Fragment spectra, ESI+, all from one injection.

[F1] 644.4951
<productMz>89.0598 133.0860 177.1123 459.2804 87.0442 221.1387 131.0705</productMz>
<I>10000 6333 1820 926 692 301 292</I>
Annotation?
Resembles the [M+NH4]+ spectrum of Polidocanol (CCCCCCCCCCCCOCCOCCOCCOCCOCCOCCOCCOCCOCCO, m/z 600.4681); the precursor differs by +C2H4O. So [M+NH4]+ of C32H66O11. Treat the relationship as a lead only. Retention time: 5.4 min.
Peaks: m/z 87.0442 C4H7O2+; m/z 89.0598 C4H9O2+; m/z 131.0705 C6H11O3+; m/z 133.0860 C6H13O3+; m/z 177.1123 C8H17O4+; m/z 221.1387 C10H21O5+; m/z 459.2804 C20H43O11+

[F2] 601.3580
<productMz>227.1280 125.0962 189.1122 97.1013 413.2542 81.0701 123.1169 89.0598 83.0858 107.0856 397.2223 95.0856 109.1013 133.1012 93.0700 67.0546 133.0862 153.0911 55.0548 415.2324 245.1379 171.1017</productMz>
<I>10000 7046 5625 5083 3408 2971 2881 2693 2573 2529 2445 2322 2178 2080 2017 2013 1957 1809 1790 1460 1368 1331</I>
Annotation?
The ion is C31H53O11+. Another ion of the same compound would help confirm this. Retention time: 5.1 min.
Peaks: m/z 55.0548 C4H7+; m/z 67.0546 C5H7+; m/z 81.0701 C6H9+; m/z 83.0858 C6H11+; m/z 89.0598 C4H9O2+; m/z 93.0700 C7H9+; m/z 95.0856 C7H11+; m/z 97.1013 C7H13+; m/z 107.0856 C8H11+; m/z 109.1013 C8H13+; m/z 123.1169 C9H15+; m/z 133.0862 C6H13O3+; m/z 133.1012 C10H13+; m/z 153.0911 C9H13O2+; m/z 171.1017 C9H15O3+; m/z 189.1122 C9H17O4+; m/z 227.1280 C12H19O4+; m/z 245.1379 C12H21O5+; m/z 397.2223 C21H33O7+; m/z 413.2542 C22H37O7+; m/z 415.2324 C21H35O8+

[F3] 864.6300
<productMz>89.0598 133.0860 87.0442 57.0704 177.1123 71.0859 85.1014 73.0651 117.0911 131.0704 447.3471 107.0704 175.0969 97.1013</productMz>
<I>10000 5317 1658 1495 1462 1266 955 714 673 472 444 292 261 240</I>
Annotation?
Ion C42H90NO16+, likely [M+NH4]+ of C42H86O16; structure open. Retention time: 5.4 min.
Peaks: m/z 57.0704 C4H9+; m/z 71.0859 C5H11+; m/z 73.0651 C4H9O+; m/z 85.1014 C6H13+; m/z 87.0442 C4H7O2+; m/z 89.0598 C4H9O2+; m/z 117.0911 C6H13O2+; m/z 131.0704 C6H11O3+; m/z 133.0860 C6H13O3+; m/z 177.1123 C8H17O4+; m/z 447.3471 C28H47O4+
Possible structures for C42H86O16 [M+NH4]+ (probability): CCCCCCCCCCCCOCCOCCOCCOCCOCCOCCOCCOCCOCCOCCOCCOCCOCCOCCOCCO, p=0.30; other, p=0.70

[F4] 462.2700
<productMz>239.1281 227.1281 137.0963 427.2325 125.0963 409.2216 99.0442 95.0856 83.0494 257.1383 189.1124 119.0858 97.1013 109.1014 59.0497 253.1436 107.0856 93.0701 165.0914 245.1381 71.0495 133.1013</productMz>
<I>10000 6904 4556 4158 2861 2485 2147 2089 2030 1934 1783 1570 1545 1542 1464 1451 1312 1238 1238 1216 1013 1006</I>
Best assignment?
Ion C22H40NO9+, likely [M+NH4]+ of C22H36O9; structure open. Retention time: 4.2 min.
Peaks: m/z 59.0497 C3H7O+; m/z 71.0495 C4H7O+; m/z 83.0494 C5H7O+; m/z 93.0701 C7H9+; m/z 95.0856 C7H11+; m/z 97.1013 C7H13+; m/z 99.0442 C5H7O2+; m/z 107.0856 C8H11+; m/z 109.1014 C8H13+; m/z 119.0858 C9H11+; m/z 133.1013 C10H13+; m/z 137.0963 C9H13O+; m/z 165.0914 C10H13O2+; m/z 189.1124 C9H17O4+; m/z 227.1281 C12H19O4+; m/z 239.1281 C13H19O4+; m/z 245.1381 C12H21O5+; m/z 253.1436 C14H21O4+; m/z 257.1383 C13H21O5+; m/z 409.2216 C22H33O7+; m/z 427.2325 C22H35O8+

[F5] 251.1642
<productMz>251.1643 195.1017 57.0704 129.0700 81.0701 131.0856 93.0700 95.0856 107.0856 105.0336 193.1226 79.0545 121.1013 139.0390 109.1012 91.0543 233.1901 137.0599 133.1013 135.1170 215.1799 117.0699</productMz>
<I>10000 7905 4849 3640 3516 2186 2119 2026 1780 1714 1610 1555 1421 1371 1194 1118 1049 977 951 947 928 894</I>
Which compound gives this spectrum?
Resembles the [M+H]+ spectrum of Nootkatone (C=C(C)C1CCC2=CC(=O)CC(C)C2(C)C1, m/z 219.1743); the precursor differs by +O2. Ion C15H23O3+, neutral C15H22O3. The formula is firmer than the structure. Retention time: 4.9 min.
Peaks: m/z 57.0704 C4H9+; m/z 79.0545 C6H7+; m/z 81.0701 C6H9+; m/z 91.0543 C7H7+; m/z 93.0700 C7H9+; m/z 95.0856 C7H11+; m/z 107.0856 C8H11+; m/z 109.1012 C8H13+; m/z 117.0699 C9H9+; m/z 129.0700 C10H9+; m/z 131.0856 C10H11+; m/z 133.1013 C10H13+; m/z 135.1170 C10H15+; m/z 137.0599 C8H9O2+; m/z 193.1226 C12H17O2+; m/z 195.1017 C11H15O3+; m/z 251.1643 C15H23O3+ (precursor)

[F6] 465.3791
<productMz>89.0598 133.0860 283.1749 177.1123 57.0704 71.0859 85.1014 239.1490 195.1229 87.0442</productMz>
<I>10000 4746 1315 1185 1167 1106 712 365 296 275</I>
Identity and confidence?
Ion C25H53O7+, likely [M+H]+ of C25H52O7; structure open. Retention time: 5.6 min.
Peaks: m/z 57.0704 C4H9+; m/z 71.0859 C5H11+; m/z 85.1014 C6H13+; m/z 283.1749 C12H27O7+
Possible structures for C25H52O7 [M+H]+ (probability): CCCCCCCCCCCCCOCCOCCOCCOCCOCCOCCO, p=0.18; CCCCCCCCCCCC(C)OCCOCCOCCOCCOCCOCCO (in silico), p=0.09; other, p=0.73

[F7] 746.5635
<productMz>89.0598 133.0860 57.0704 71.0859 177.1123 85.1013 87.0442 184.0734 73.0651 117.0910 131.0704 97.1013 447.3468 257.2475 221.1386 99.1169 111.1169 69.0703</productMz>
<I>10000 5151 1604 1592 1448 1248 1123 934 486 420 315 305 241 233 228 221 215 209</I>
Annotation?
Ion C37H80NO13+, likely [M+NH4]+ of C37H76O13; structure open. Retention time: 5.5 min.
Peaks: m/z 57.0704 C4H9+; m/z 71.0859 C5H11+; m/z 73.0651 C4H9O+; m/z 85.1013 C6H13+; m/z 87.0442 C4H7O2+; m/z 89.0598 C4H9O2+; m/z 117.0910 C6H13O2+; m/z 133.0860 C6H13O3+; m/z 177.1123 C8H17O4+
Possible structures for C37H76O13 [M+NH4]+ (probability): CCCCCCCCCCCCCOCCOCCOCCOCCOCCOCCOCCOCCOCCOCCOCCOCCO, p=0.30; CC(C)CCCCCCCCCCOCCOCCOCCOCCOCCOCCOCCOCCOCCOCCOCCOCCO, p=0.06; other, p=0.64

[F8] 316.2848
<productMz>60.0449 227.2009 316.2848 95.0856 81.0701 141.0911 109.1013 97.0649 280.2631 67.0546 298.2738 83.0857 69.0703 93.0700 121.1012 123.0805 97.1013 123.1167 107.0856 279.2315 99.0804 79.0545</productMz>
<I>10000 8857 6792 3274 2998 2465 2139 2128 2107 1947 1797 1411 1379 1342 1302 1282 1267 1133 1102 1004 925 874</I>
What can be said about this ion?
Ion C18H38NO3+, likely [M+H]+ of C18H37NO3; structure open. Retention time: 4.8 min.
Peaks: m/z 60.0449 C2H6NO+; m/z 67.0546 C5H7+; m/z 69.0703 C5H9+; m/z 79.0545 C6H7+; m/z 81.0701 C6H9+; m/z 83.0857 C6H11+; m/z 93.0700 C7H9+; m/z 95.0856 C7H11+; m/z 97.0649 C6H9O+; m/z 97.1013 C7H13+; m/z 99.0804 C6H11O+; m/z 107.0856 C8H11+; m/z 109.1013 C8H13+; m/z 123.1167 C9H15+; m/z 141.0911 C8H13O2+; m/z 227.2009 C14H27O2+; m/z 280.2631 C18H34NO+; m/z 298.2738 C18H36NO2+; m/z 316.2848 C18H38NO3+ (precursor)

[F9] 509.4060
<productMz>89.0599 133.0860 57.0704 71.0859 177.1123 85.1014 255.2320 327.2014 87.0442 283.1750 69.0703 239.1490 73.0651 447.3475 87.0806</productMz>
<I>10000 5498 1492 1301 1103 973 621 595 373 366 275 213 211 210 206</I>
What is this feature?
Ion C27H57O8+, likely [M+H]+ of C27H56O8; structure open. Retention time: 5.6 min.
Peaks: m/z 57.0704 C4H9+; m/z 71.0859 C5H11+; m/z 85.1014 C6H13+; m/z 255.2320 C16H31O2+; m/z 327.2014 C14H31O8+
Possible structures for C27H56O8 [M+H]+ (probability): CCCCCCCCCCCCCOCCOCCOCCOCCOCCOCCOCCO, p=0.30; CC(C)CCCCCCCCCCOCCOCCOCCOCCOCCOCCOCCO, p=0.10; other, p=0.60

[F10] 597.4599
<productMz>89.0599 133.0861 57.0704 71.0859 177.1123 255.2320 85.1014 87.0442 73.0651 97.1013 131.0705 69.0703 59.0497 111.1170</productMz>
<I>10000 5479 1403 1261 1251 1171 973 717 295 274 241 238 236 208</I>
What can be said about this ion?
The ion is C31H65O10+. Class: Organooxygen compounds. Retention time: 5.6 min.
Peaks: m/z 57.0704 C4H9+; m/z 71.0859 C5H11+; m/z 85.1014 C6H13+; m/z 87.0442 C4H7O2+; m/z 89.0599 C4H9O2+; m/z 133.0861 C6H13O3+; m/z 177.1123 C8H17O4+; m/z 255.2320 C16H31O2+

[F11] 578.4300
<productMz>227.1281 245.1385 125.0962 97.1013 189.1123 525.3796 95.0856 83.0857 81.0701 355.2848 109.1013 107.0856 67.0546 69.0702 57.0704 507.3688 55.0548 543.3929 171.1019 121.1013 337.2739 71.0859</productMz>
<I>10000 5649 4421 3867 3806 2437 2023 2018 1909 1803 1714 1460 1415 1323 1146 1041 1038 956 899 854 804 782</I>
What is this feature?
Ion C30H60NO9+, likely [M+NH4]+ of C30H56O9; structure open. Retention time: 5.2 min.
Peaks: m/z 55.0548 C4H7+; m/z 57.0704 C4H9+; m/z 67.0546 C5H7+; m/z 69.0702 C5H9+; m/z 71.0859 C5H11+; m/z 81.0701 C6H9+; m/z 83.0857 C6H11+; m/z 95.0856 C7H11+; m/z 97.1013 C7H13+; m/z 107.0856 C8H11+; m/z 109.1013 C8H13+; m/z 171.1019 C9H15O3+; m/z 189.1123 C9H17O4+; m/z 227.1281 C12H19O4+; m/z 245.1385 C12H21O5+; m/z 355.2848 C21H39O4+; m/z 507.3688 C30H51O6+; m/z 525.3796 C30H53O7+

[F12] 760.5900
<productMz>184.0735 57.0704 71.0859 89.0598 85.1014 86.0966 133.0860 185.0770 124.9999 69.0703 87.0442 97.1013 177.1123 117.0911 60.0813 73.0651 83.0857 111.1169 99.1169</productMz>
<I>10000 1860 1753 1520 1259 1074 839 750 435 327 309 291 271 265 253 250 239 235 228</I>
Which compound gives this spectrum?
C42H82NO8P, [M+H]+: PC 34:1 or an isomer (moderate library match). Only the total of carbons and double bonds is known. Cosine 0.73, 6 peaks. Retention time: 5.5 min.
Peaks: m/z 86.0966 C5H12N+; m/z 124.9999 C2H6O4P+; m/z 184.0735 C5H15NO4P+

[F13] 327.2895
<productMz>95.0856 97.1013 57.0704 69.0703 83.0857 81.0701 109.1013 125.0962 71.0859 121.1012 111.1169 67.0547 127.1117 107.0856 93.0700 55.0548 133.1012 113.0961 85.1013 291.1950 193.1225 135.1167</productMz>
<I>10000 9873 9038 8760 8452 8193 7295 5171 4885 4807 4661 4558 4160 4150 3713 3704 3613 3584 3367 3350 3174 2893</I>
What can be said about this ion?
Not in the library, but it fragments like FA 18:1 offset by +44.0262 = +C2H4O. So [M+H]+ of C20H38O3. The formula is firmer than the structure. Retention time: 5.1 min.
Peaks: m/z 55.0548 C4H7+; m/z 57.0704 C4H9+; m/z 67.0547 C5H7+; m/z 69.0703 C5H9+; m/z 71.0859 C5H11+; m/z 81.0701 C6H9+; m/z 83.0857 C6H11+; m/z 85.1013 C6H13+; m/z 93.0700 C7H9+; m/z 95.0856 C7H11+; m/z 97.1013 C7H13+; m/z 107.0856 C8H11+; m/z 109.1013 C8H13+; m/z 111.1169 C8H15+; m/z 113.0961 C7H13O+; m/z 127.1117 C8H15O+; m/z 133.1012 C10H13+; m/z 135.1167 C10H15+

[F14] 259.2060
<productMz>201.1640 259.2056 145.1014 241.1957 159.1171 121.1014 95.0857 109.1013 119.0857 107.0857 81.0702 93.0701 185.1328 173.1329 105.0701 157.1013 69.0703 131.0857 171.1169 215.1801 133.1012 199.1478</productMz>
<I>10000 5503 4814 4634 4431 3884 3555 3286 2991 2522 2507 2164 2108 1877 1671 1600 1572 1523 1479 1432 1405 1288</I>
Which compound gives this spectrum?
The ion is C18H27O+. Retention time: 4.2 min.
Peaks: m/z 69.0703 C5H9+; m/z 81.0702 C6H9+; m/z 93.0701 C7H9+; m/z 95.0857 C7H11+; m/z 105.0701 C8H9+; m/z 107.0857 C8H11+; m/z 109.1013 C8H13+; m/z 119.0857 C9H11+; m/z 131.0857 C10H11+; m/z 133.1012 C10H13+; m/z 145.1014 C11H13+; m/z 157.1013 C12H13+; m/z 159.1171 C12H15+; m/z 171.1169 C13H15+; m/z 173.1329 C13H17+; m/z 185.1328 C14H17+; m/z 199.1478 C15H19+; m/z 201.1640 C15H21+; m/z 215.1801 C16H23+; m/z 241.1957 C18H25+; m/z 259.2056 C18H27O+ (precursor)

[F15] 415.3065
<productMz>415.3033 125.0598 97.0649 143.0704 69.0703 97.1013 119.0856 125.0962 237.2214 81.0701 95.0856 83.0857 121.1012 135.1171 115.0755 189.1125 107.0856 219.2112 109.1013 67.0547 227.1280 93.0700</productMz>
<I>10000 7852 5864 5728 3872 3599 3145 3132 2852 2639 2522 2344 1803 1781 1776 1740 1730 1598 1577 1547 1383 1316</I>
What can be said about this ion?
Tentative composition C23H43O6+. Another ion of the same compound would help confirm this. Retention time: 5.2 min.
Peaks: m/z 67.0547 C5H7+; m/z 69.0703 C5H9+; m/z 81.0701 C6H9+; m/z 83.0857 C6H11+; m/z 93.0700 C7H9+; m/z 95.0856 C7H11+; m/z 97.0649 C6H9O+; m/z 97.1013 C7H13+; m/z 107.0856 C8H11+; m/z 109.1013 C8H13+; m/z 115.0755 C6H11O2+; m/z 119.0856 C9H11+; m/z 125.0598 C7H9O2+; m/z 135.1171 C10H15+; m/z 143.0704 C7H11O3+; m/z 189.1125 C9H17O4+; m/z 219.2112 C16H27+; m/z 227.1280 C12H19O4+; m/z 237.2214 C16H29O+; m/z 415.3033 C23H43O6+ (precursor)

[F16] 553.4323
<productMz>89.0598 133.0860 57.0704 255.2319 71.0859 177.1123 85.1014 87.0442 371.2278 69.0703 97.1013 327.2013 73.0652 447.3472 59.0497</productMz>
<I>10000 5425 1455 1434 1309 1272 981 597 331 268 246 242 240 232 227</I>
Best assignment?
Ion C29H61O9+, likely [M+H]+ of C29H60O9; structure open. Retention time: 5.6 min.
Peaks: m/z 57.0704 C4H9+; m/z 71.0859 C5H11+; m/z 85.1014 C6H13+; m/z 87.0442 C4H7O2+; m/z 89.0598 C4H9O2+; m/z 133.0860 C6H13O3+; m/z 177.1123 C8H17O4+; m/z 255.2319 C16H31O2+
Possible structures for C29H60O9 [M+H]+ (probability): CCCCCCCCCCCCCOCCOCCOCCOCCOCCOCCOCCOCCO, p=0.27; CCCCCCC(C)CCCCCOCCOCCOCCOCCOCCOCCOCCOCCO (in silico), p=0.03; other, p=0.70

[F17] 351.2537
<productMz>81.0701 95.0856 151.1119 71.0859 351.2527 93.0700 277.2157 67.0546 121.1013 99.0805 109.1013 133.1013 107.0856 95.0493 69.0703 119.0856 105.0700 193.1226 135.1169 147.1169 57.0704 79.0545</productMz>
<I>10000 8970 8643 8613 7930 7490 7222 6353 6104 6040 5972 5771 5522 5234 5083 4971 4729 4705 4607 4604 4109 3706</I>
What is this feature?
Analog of FA 18:3;O; mass difference +56.0262, +C3H4O. Formula C21H34O4, [M+H]+. The formula is firmer than the structure. Retention time: 5.1 min.
Peaks: m/z 57.0704 C4H9+; m/z 67.0546 C5H7+; m/z 69.0703 C5H9+; m/z 71.0859 C5H11+; m/z 79.0545 C6H7+; m/z 81.0701 C6H9+; m/z 93.0700 C7H9+; m/z 95.0493 C6H7O+; m/z 95.0856 C7H11+; m/z 99.0805 C6H11O+; m/z 105.0700 C8H9+; m/z 107.0856 C8H11+; m/z 109.1013 C8H13+; m/z 119.0856 C9H11+; m/z 133.1013 C10H13+; m/z 135.1169 C10H15+; m/z 147.1169 C11H15+; m/z 151.1119 C10H15O+; m/z 193.1226 C12H17O2+; m/z 277.2157 C18H29O2+; m/z 351.2527 C21H35O4+ (precursor)

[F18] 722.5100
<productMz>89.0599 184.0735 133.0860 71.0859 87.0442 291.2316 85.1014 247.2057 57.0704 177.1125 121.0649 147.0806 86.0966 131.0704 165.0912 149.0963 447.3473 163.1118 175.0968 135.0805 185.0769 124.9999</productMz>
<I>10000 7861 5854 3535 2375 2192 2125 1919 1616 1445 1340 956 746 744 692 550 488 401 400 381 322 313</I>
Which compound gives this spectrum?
Precursor ion composition C41H73NO7P+; no structure assigned. Retention time: 5.4 min.
Peaks: m/z 57.0704 C4H9+; m/z 71.0859 C5H11+; m/z 85.1014 C6H13+; m/z 86.0966 C5H12N+; m/z 87.0442 C4H7O2+; m/z 121.0649 C8H9O+; m/z 131.0704 C6H11O3+; m/z 147.0806 C10H11O+; m/z 149.0963 C10H13O+; m/z 163.1118 C11H15O+; m/z 165.0912 C10H13O2+; m/z 175.0968 C8H15O4+; m/z 184.0735 C5H15NO4P+; m/z 247.2057 C17H27O+; m/z 291.2316 C19H31O2+; m/z 447.3473 C28H47O4+

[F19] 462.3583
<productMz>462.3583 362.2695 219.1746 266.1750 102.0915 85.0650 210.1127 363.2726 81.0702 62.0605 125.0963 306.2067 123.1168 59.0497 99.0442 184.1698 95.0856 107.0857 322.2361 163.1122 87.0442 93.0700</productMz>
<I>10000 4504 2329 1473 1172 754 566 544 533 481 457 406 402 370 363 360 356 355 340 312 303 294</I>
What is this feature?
Ion C28H48NO4+, likely [M+H]+ of C28H47NO4; structure open. Retention time: 4.5 min.
Peaks: m/z 59.0497 C3H7O+; m/z 62.0605 C2H8NO+; m/z 81.0702 C6H9+; m/z 85.0650 C5H9O+; m/z 87.0442 C4H7O2+; m/z 93.0700 C7H9+; m/z 95.0856 C7H11+; m/z 99.0442 C5H7O2+; m/z 102.0915 C5H12NO+; m/z 107.0857 C8H11+; m/z 123.1168 C9H15+; m/z 163.1122 C11H15O+; m/z 184.1698 C11H22NO+; m/z 210.1127 C11H16NO3+; m/z 219.1746 C15H23O+; m/z 266.1750 C15H24NO3+; m/z 306.2067 C18H28NO3+; m/z 322.2361 C19H32NO3+; m/z 362.2695 C22H36NO3+; m/z 462.3583 C28H48NO4+ (precursor)
Possible structures for C28H47NO4 [M+H]+ (probability): CC(C)(C)c1cc(CCC(=O)OCCN2C(C)(C)CC(O)CC2(C)C)cc(C(C)(C)C)c1O (in silico), p=0.18; CC(C)(C)c1cc(CCC(=O)OC2CC(C)(C)N(CCO)C(C)(C)C2)cc(C(C)(C)C)c1O, p=0.06; CCCCc1cc(CCC(=O)OCCN2C(C)(C)CC(O)CC2(C)C)cc(CCCC)c1O, p=0.05; other, p=0.71

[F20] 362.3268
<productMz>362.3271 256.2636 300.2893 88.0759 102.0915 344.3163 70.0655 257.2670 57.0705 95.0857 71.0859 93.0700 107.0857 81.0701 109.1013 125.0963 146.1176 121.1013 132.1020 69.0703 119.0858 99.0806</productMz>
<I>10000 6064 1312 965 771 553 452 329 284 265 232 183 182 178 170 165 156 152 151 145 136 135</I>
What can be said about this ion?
The ion is C20H44NO4+. Retention time: 4.5 min.
Peaks: m/z 57.0705 C4H9+; m/z 70.0655 C4H8N+; m/z 88.0759 C4H10NO+; m/z 95.0857 C7H11+; m/z 102.0915 C5H12NO+; m/z 256.2636 C16H34NO+; m/z 300.2893 C18H38NO2+; m/z 344.3163 C20H42NO3+; m/z 362.3271 C20H44NO4+ (precursor)

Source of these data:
Source: Homo sapiens
MS platform: Q Exactive
Study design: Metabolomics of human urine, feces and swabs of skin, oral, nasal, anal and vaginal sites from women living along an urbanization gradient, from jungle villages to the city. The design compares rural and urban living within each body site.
Extract: ethanol-water (9:1)
Method: C18 positive ESI, Q Exactive
Clinical group: healthy
Material: arm skin
Title: Amerindians UrbanizationGradient
Keywords: feces, urine, skin, urban
MassIVE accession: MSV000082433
